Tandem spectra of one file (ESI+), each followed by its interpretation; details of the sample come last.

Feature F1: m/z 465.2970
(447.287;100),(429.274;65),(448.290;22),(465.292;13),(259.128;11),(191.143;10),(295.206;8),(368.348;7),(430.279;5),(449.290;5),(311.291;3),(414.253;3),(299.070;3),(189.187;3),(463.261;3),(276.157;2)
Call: The ion is C28H42NaO4+. This ion alone may not settle the call. It comes off at 8.2 min.
Peaks:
  191.143 = C13H19O+
  295.206 = C21H27O+
  447.287 = C28H40NaO3+
  465.292 = C28H42NaO4+ (precursor)

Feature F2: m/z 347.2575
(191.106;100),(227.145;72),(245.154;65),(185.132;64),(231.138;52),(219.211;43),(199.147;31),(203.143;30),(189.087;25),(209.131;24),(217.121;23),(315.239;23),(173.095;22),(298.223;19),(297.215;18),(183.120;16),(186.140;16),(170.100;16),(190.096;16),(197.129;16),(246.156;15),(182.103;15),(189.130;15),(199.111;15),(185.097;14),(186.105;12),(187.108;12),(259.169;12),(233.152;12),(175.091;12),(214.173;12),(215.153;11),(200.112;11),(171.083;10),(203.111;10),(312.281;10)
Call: The ion is C22H35O3+. It comes off at 8.6 min.
Peaks:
  173.095 = C12H13O+
  185.097 = C13H13O+
  185.132 = C14H17+
  186.140 = C14H18+•
  191.106 = C12H15O2+
  203.143 = C14H19O+
  217.121 = C14H17O2+
  219.211 = C16H27+
  231.138 = C15H19O2+
  245.154 = C16H21O2+
  259.169 = C17H23O2+

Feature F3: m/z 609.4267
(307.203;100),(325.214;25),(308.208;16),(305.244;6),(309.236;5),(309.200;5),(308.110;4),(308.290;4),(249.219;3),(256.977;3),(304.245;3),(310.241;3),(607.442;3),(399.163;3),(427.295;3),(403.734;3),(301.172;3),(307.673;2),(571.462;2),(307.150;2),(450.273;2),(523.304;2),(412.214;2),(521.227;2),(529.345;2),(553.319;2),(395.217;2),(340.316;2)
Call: The ion is C40H58NaO3+. This ion alone may not settle the call. It comes off at 7.8 min.
Peaks:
  305.244 = C18H34NaO2+
  307.203 = C20H28NaO+
  325.214 = C20H30NaO2+

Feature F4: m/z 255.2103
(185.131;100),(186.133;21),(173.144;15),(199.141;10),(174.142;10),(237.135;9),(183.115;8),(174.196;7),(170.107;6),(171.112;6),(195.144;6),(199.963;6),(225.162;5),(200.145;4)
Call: The ion is C19H27+. May be an in-source fragment. It comes off at 7.2 min.
Peaks:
  185.131 = C14H17+

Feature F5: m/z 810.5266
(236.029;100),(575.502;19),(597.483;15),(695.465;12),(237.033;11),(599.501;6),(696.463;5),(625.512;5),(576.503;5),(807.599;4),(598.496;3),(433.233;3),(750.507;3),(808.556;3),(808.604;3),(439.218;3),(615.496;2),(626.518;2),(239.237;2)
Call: Ion C42H78NNaO10P+, likely [M+Na]+ of C42H78NO10P; structure open. Class: Glycerophospholipids. It comes off at 10.7 min.
Ranked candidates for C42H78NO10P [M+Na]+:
  CCCCCC=CCC=CCCCCCCCC(=O)OC(COC(=O)CCCCCCCCCCCCCCC)COP(=O)(O)OCCNC(C)C(=O)O 30%
  not listed 70%
Peaks:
  236.029 = C5H12NNaO6P+

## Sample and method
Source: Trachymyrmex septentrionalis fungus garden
MS platform: maXis
Extract: dichloromethane/methanol
Material: fungus garden
Method: C18 reversed phase, ESI, maXis Q-TOF
Study: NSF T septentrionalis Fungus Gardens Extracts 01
